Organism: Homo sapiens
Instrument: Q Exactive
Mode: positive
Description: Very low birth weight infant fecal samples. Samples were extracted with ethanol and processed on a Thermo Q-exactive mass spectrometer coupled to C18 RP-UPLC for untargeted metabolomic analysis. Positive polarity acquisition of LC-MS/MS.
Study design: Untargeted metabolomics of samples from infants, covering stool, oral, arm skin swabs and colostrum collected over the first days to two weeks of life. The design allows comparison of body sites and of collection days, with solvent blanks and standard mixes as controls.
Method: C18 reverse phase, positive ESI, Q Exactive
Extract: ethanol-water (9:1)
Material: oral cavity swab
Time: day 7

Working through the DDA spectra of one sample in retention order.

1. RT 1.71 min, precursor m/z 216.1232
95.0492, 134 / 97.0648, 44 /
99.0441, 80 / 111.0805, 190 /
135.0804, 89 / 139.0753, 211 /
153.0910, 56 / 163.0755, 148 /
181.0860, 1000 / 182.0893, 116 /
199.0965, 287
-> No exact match. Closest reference: methyl 3,4,5-trihydroxycyclohexene-1-carboxylate, COC(=O)C1=CC(O)C(O)C(O)C1 ([M+CH3CN+H]+ 230.1023), shifted by -13.9793 (+H2 -O). Formula C8H14O4, [M+CH3CN+H]+. The scaffold is a hypothesis.
Annotated peaks: 97.0648 = C6H9O+ (loss of C4H9NO3) | 111.0805 = C7H11O+ (loss of C3H7NO3) | 135.0804 = C9H11O+ (loss of CH7NO3) | 139.0753 = C8H11O2+ (loss of C2H7NO2) | 153.0910 = C9H13O2+ (loss of CH5NO2) | 163.0755 = C10H11O2+ (loss of 2 H2O + NH3) | 181.0860 = C10H13O3+ (loss of H2O + NH3) | 199.0965 = C10H15O4+ (loss of NH3)

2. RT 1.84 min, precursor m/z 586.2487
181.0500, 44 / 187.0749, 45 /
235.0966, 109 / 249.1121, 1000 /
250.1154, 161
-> Likely formula C27H36O13 ([M+NH4]+, ion C27H40NO13+). Likely class: Lignan glycosides.
Annotated peaks: 181.0500 = C9H9O4+ | 187.0749 = C12H11O2+ | 235.0966 = C13H15O4+ | 249.1121 = C14H17O4+

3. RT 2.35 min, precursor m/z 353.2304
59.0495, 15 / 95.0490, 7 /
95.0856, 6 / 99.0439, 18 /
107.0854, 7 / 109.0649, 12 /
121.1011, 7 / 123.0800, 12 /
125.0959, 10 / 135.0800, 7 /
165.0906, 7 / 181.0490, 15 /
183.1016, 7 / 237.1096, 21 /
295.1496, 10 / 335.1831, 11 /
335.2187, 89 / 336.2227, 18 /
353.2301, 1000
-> Likely formula C18H34O5 ([M+Na]+, ion C18H34NaO5+).
Annotated peaks: 59.0495 = C3H7O+ | 95.0490 = C6H7O+ | 95.0856 = C7H11+ | 99.0439 = C5H7O2+ | 107.0854 = C8H11+ | 109.0649 = C7H9O+ | 121.1011 = C9H13+ | 123.0800 = C8H11O+ | 125.0959 = C8H13O+ | 135.0800 = C9H11O+ | 165.0906 = C10H13O2+ (loss of C8H21NaO3) | 183.1016 = C10H15O3+ (loss of C8H19NaO2) | 237.1096 = C11H18NaO4+ (loss of C7H16O) | 335.2187 = C18H32NaO4+ (loss of H2O) | 353.2301 = precursor

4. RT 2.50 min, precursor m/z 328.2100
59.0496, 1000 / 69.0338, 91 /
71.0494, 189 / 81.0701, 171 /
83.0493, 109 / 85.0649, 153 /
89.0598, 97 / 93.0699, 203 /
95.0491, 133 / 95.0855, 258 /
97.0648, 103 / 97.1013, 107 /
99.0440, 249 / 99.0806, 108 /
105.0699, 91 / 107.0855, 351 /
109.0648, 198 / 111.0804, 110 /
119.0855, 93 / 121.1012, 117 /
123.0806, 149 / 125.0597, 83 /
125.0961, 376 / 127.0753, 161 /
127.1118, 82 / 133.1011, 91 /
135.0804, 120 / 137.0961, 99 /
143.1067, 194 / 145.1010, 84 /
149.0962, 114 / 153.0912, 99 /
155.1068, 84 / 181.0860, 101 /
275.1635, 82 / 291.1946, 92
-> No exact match. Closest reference: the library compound, CC=CC1=C(CO)C(=O)C2(C(O)C=C(C)C)OC2C1O ([M+NH4]+ 298.1649), shifted by +30.0470 (+C2H6). So [M+NH4]+ of C17H26O5. Treat the relationship as a lead only.
Annotated peaks: 59.0496 = C3H7O+ | 69.0338 = C4H5O+ | 71.0494 = C4H7O+ | 81.0701 = C6H9+ | 83.0493 = C5H7O+ | 85.0649 = C5H9O+ | 93.0699 = C7H9+ | 95.0491 = C6H7O+ | 95.0855 = C7H11+ | 97.0648 = C6H9O+ | 97.1013 = C7H13+ | 99.0440 = C5H7O2+ | 99.0806 = C6H11O+ | 105.0699 = C8H9+ | 107.0855 = C8H11+ | 109.0648 = C7H9O+ | 111.0804 = C7H11O+ | 119.0855 = C9H11+ | 121.1012 = C9H13+ | 123.0806 = C8H11O+ | 125.0961 = C8H13O+ | 127.0753 = C7H11O2+ | 127.1118 = C8H15O+ | 133.1011 = C10H13+ (loss of C7H17NO5) | 135.0804 = C9H11O+ (loss of C8H19NO4) | 137.0961 = C9H13O+ (loss of C8H17NO4) | 143.1067 = C8H15O2+ (loss of C9H15NO3) | 145.1010 = C11H13+ (loss of C6H17NO5) | 153.0912 = C9H13O2+ (loss of C8H17NO3)

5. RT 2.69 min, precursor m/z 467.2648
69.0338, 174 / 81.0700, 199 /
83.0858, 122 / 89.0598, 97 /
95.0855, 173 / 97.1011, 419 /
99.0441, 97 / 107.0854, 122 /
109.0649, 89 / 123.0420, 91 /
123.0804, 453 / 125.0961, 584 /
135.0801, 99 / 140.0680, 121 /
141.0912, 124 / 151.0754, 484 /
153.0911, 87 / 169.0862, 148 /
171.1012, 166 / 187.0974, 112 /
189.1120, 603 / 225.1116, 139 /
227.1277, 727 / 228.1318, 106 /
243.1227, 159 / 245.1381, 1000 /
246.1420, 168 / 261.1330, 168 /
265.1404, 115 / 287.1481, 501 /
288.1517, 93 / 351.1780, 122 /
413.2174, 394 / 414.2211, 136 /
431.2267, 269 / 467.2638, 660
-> Level 4: C25H39O8+.
Annotated peaks: 69.0338 = C4H5O+ | 81.0700 = C6H9+ | 83.0858 = C6H11+ | 89.0598 = C4H9O2+ | 95.0855 = C7H11+ | 97.1011 = C7H13+ | 99.0441 = C5H7O2+ | 107.0854 = C8H11+ | 109.0649 = C7H9O+ | 123.0804 = C8H11O+ | 125.0961 = C8H13O+ | 135.0801 = C9H11O+ | 141.0912 = C8H13O2+ | 151.0754 = C9H11O2+ | 153.0911 = C9H13O2+ | 169.0862 = C9H13O3+ | 171.1012 = C9H15O3+ | 187.0974 = C9H15O4+ | 189.1120 = C9H17O4+ | 225.1116 = C12H17O4+ | 227.1277 = C12H19O4+ | 243.1227 = C12H19O5+ | 245.1381 = C12H21O5+ | 261.1330 = C12H21O6+ | 287.1481 = C14H23O6+ (loss of C11H16O2) | 413.2174 = C21H33O8+ (loss of C4H6) | 467.2638 = precursor

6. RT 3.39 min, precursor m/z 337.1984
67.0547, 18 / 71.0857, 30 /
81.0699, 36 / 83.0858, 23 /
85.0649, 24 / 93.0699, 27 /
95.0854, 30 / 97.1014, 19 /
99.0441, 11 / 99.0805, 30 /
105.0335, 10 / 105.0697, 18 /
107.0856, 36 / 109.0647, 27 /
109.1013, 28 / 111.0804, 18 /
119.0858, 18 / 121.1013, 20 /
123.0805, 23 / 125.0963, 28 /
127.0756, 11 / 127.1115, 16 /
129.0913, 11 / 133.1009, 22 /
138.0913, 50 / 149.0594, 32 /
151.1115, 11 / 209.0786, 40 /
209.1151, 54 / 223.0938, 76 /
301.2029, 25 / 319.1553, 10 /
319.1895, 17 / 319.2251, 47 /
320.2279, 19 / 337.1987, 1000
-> Composition C17H30NaO5+; not identified further. This ion alone may not settle the call.
Annotated peaks: 67.0547 = C5H7+ | 71.0857 = C5H11+ | 81.0699 = C6H9+ | 83.0858 = C6H11+ | 85.0649 = C5H9O+ | 93.0699 = C7H9+ | 95.0854 = C7H11+ | 97.1014 = C7H13+ | 99.0441 = C5H7O2+ | 99.0805 = C6H11O+ | 105.0335 = C7H5O+ | 105.0697 = C8H9+ | 107.0856 = C8H11+ | 109.0647 = C7H9O+ | 109.1013 = C8H13+ | 111.0804 = C7H11O+ | 119.0858 = C9H11+ | 121.1013 = C9H13+ | 123.0805 = C8H11O+ | 125.0963 = C8H13O+ | 127.0756 = C7H11O2+ | 127.1115 = C8H15O+ | 129.0913 = C7H13O2+ | 133.1009 = C10H13+ | 149.0594 = C9H9O2+ (loss of C8H21NaO3) | 151.1115 = C10H15O+ (loss of C7H15NaO4) | 209.0786 = C9H14NaO4+ (loss of C8H16O) | 209.1151 = C10H18NaO3+ (loss of C7H12O2) | 223.0938 = C10H16NaO4+ (loss of C7H14O) | 319.1895 = C17H28NaO4+ (loss of H2O) | 337.1987 = precursor

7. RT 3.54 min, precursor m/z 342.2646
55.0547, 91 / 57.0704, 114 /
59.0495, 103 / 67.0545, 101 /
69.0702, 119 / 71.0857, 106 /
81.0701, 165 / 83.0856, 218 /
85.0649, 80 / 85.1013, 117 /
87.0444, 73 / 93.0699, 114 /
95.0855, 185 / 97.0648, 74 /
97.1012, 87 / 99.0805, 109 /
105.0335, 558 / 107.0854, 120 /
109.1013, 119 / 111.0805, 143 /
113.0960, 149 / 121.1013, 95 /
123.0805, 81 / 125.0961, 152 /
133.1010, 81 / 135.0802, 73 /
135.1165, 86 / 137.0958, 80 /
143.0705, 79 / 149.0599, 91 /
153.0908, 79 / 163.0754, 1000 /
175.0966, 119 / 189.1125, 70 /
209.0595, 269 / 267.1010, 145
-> Composition C19H36NO4+; not identified further.
Annotated peaks: 55.0547 = C4H7+ | 57.0704 = C4H9+ | 59.0495 = C3H7O+ | 67.0545 = C5H7+ | 69.0702 = C5H9+ | 71.0857 = C5H11+ | 81.0701 = C6H9+ | 83.0856 = C6H11+ | 85.0649 = C5H9O+ | 85.1013 = C6H13+ | 87.0444 = C4H7O2+ | 93.0699 = C7H9+ | 95.0855 = C7H11+ | 97.0648 = C6H9O+ | 97.1012 = C7H13+ | 99.0805 = C6H11O+ | 105.0335 = C7H5O+ | 107.0854 = C8H11+ | 109.1013 = C8H13+ | 111.0805 = C7H11O+ | 113.0960 = C7H13O+ | 121.1013 = C9H13+ | 123.0805 = C8H11O+ | 125.0961 = C8H13O+ | 133.1010 = C10H13+ | 135.0802 = C9H11O+ | 135.1165 = C10H15+ | 137.0958 = C9H13O+ | 143.0705 = C7H11O3+ (loss of C12H25NO) | 149.0599 = C9H9O2+ (loss of C10H27NO2) | 153.0908 = C9H13O2+ (loss of C10H23NO2) | 163.0754 = C10H11O2+ (loss of C9H25NO2) | 175.0966 = C8H15O4+ (loss of C11H21N) | 189.1125 = C9H17O4+ (loss of C10H19N)

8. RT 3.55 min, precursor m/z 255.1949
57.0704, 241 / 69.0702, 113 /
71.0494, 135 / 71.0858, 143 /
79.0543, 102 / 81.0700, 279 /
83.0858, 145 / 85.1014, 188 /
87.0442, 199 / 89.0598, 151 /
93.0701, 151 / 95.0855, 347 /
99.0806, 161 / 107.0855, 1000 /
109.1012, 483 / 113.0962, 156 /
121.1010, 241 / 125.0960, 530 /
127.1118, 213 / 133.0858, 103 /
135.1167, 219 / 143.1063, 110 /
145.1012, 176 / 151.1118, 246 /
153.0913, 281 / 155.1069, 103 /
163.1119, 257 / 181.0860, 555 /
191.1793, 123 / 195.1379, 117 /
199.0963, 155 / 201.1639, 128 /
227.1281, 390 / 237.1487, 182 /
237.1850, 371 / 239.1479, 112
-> Likely formula C15H26O3 ([M+H]+, ion C15H27O3+).
Annotated peaks: 57.0704 = C4H9+ (loss of C11H18O3) | 69.0702 = C5H9+ (loss of C10H18O3) | 71.0494 = C4H7O+ (loss of C11H20O2) | 71.0858 = C5H11+ (loss of C10H16O3) | 79.0543 = C6H7+ (loss of C9H20O3) | 81.0700 = C6H9+ (loss of C9H18O3) | 83.0858 = C6H11+ (loss of C9H16O3) | 85.1014 = C6H13+ (loss of C9H14O3) | 87.0442 = C4H7O2+ (loss of C11H20O) | 93.0701 = C7H9+ (loss of C8H18O3) | 95.0855 = C7H11+ (loss of C8H16O3) | 99.0806 = C6H11O+ (loss of C9H16O2) | 107.0855 = C8H11+ (loss of C7H16O3) | 109.1012 = C8H13+ (loss of C7H14O3) | 113.0962 = C7H13O+ (loss of C8H14O2) | 121.1010 = C9H13+ (loss of C6H14O3) | 125.0960 = C8H13O+ (loss of C7H14O2) | 127.1118 = C8H15O+ (loss of C7H12O2) | 135.1167 = C10H15+ (loss of C5H12O3) | 143.1063 = C8H15O2+ (loss of C7H12O) | 151.1118 = C10H15O+ (loss of C5H12O2) | 153.0913 = C9H13O2+ (loss of C6H14O) | 155.1069 = C9H15O2+ (loss of C6H12O) | 191.1793 = C14H23+ (loss of CH2O2 + H2O) | 195.1379 = C12H19O2+ (loss of C3H8O) | 201.1639 = C15H21+ (loss of 3 H2O) | 237.1850 = C15H25O2+ (loss of H2O)

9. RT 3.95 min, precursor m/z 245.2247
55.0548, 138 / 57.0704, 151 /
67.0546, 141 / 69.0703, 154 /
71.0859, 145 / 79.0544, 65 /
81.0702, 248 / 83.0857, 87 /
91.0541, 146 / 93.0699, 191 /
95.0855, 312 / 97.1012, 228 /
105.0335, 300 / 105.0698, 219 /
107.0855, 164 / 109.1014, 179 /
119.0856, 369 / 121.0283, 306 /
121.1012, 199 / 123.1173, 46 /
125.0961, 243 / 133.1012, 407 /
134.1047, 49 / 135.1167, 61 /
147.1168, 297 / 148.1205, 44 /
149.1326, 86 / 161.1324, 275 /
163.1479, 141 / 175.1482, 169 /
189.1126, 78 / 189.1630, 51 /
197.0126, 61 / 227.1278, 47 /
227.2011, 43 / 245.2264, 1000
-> Composition C18H29+; not identified further.
Annotated peaks: 55.0548 = C4H7+ (loss of C14H22) | 57.0704 = C4H9+ (loss of C14H20) | 67.0546 = C5H7+ (loss of C13H22) | 69.0703 = C5H9+ (loss of C13H20) | 71.0859 = C5H11+ (loss of C13H18) | 79.0544 = C6H7+ (loss of C12H22) | 81.0702 = C6H9+ (loss of C12H20) | 83.0857 = C6H11+ (loss of C12H18) | 91.0541 = C7H7+ (loss of C11H22) | 93.0699 = C7H9+ (loss of C11H20) | 95.0855 = C7H11+ (loss of C11H18) | 97.1012 = C7H13+ (loss of C11H16) | 105.0698 = C8H9+ (loss of C10H20) | 107.0855 = C8H11+ (loss of C10H18) | 109.1014 = C8H13+ (loss of C10H16) | 119.0856 = C9H11+ (loss of C9H18) | 121.1012 = C9H13+ (loss of C9H16) | 123.1173 = C9H15+ (loss of C9H14) | 133.1012 = C10H13+ (loss of C8H16) | 135.1167 = C10H15+ (loss of C8H14) | 147.1168 = C11H15+ (loss of C7H14) | 149.1326 = C11H17+ (loss of C7H12) | 161.1324 = C12H17+ (loss of C6H12) | 163.1479 = C12H19+ (loss of C6H10) | 175.1482 = C13H19+ (loss of C5H10) | 189.1630 = C14H21+ (loss of C4H8) | 245.2264 = precursor

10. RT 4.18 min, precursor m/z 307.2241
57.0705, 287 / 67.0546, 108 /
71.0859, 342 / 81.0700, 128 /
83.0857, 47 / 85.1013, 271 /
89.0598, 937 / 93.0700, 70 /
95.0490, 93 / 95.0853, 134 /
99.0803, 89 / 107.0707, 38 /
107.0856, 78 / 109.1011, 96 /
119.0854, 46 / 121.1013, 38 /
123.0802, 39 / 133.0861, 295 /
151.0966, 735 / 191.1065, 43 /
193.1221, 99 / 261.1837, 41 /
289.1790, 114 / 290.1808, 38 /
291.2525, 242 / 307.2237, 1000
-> Composition C17H32NaO3+; not identified further. This ion alone may not settle the call.
Annotated peaks: 57.0705 = C4H9+ | 67.0546 = C5H7+ | 71.0859 = C5H11+ | 81.0700 = C6H9+ | 83.0857 = C6H11+ | 85.1013 = C6H13+ | 93.0700 = C7H9+ | 95.0490 = C6H7O+ | 95.0853 = C7H11+ | 99.0803 = C6H11O+ | 107.0707 = C4H11O3+ | 107.0856 = C8H11+ | 109.1011 = C8H13+ (loss of C9H19NaO3) | 119.0854 = C9H11+ (loss of C8H21NaO3) | 121.1013 = C9H13+ (loss of C8H19NaO3) | 123.0802 = C8H11O+ (loss of C9H21NaO2) | 261.1837 = C15H26NaO2+ (loss of C2H6O) | 307.2237 = precursor

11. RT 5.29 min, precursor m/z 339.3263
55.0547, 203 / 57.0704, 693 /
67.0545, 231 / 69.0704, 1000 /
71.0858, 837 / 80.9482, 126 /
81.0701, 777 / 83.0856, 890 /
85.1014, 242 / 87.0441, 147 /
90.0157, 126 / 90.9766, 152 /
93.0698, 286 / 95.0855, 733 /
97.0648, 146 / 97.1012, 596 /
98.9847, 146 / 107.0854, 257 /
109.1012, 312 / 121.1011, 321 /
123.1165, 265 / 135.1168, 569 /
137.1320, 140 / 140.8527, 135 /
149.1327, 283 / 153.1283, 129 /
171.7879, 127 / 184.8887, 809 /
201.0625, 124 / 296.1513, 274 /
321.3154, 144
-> Likely formula C22H42O2 ([M+H]+, ion C22H43O2+).
Annotated peaks: 55.0547 = C4H7+ | 57.0704 = C4H9+ | 67.0545 = C5H7+ | 69.0704 = C5H9+ | 71.0858 = C5H11+ | 81.0701 = C6H9+ | 83.0856 = C6H11+ | 85.1014 = C6H13+ | 87.0441 = C4H7O2+ | 93.0698 = C7H9+ | 95.0855 = C7H11+ | 97.0648 = C6H9O+ | 97.1012 = C7H13+ | 107.0854 = C8H11+ | 109.1012 = C8H13+ | 121.1011 = C9H13+ | 123.1165 = C9H15+ | 135.1168 = C10H15+ | 137.1320 = C10H17+ | 149.1327 = C11H17+ (loss of C11H26O2) | 153.1283 = C10H17O+ (loss of C12H26O) | 321.3154 = C22H41O+ (loss of H2O)

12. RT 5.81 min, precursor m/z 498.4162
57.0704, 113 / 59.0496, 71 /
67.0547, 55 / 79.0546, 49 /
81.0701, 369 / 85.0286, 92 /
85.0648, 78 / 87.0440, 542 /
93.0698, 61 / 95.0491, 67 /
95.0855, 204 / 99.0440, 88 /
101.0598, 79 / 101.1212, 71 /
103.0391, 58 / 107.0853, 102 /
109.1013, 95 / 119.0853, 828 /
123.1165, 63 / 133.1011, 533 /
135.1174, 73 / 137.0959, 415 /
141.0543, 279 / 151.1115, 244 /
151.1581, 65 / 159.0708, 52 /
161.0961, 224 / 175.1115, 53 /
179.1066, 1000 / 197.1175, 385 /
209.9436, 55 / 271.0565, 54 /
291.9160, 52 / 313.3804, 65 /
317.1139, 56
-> Best ion formula, uncertain: C29H56NO5+. This ion alone may not settle the call.
Annotated peaks: 57.0704 = C4H9+ | 59.0496 = C3H7O+ | 67.0547 = C5H7+ | 79.0546 = C6H7+ | 81.0701 = C6H9+ | 85.0286 = C4H5O2+ | 85.0648 = C5H9O+ | 87.0440 = C4H7O2+ | 93.0698 = C7H9+ | 95.0491 = C6H7O+ | 95.0855 = C7H11+ | 99.0440 = C5H7O2+ | 101.0598 = C5H9O2+ | 103.0391 = C4H7O3+ | 107.0853 = C8H11+ | 109.1013 = C8H13+ | 119.0853 = C9H11+ | 123.1165 = C9H15+ | 133.1011 = C10H13+ | 135.1174 = C10H15+ | 137.0959 = C9H13O+ | 141.0543 = C7H9O3+ | 151.1115 = C10H15O+ | 161.0961 = C11H13O+ | 175.1115 = C12H15O+ | 179.1066 = C11H15O2+ | 197.1175 = C11H17O3+
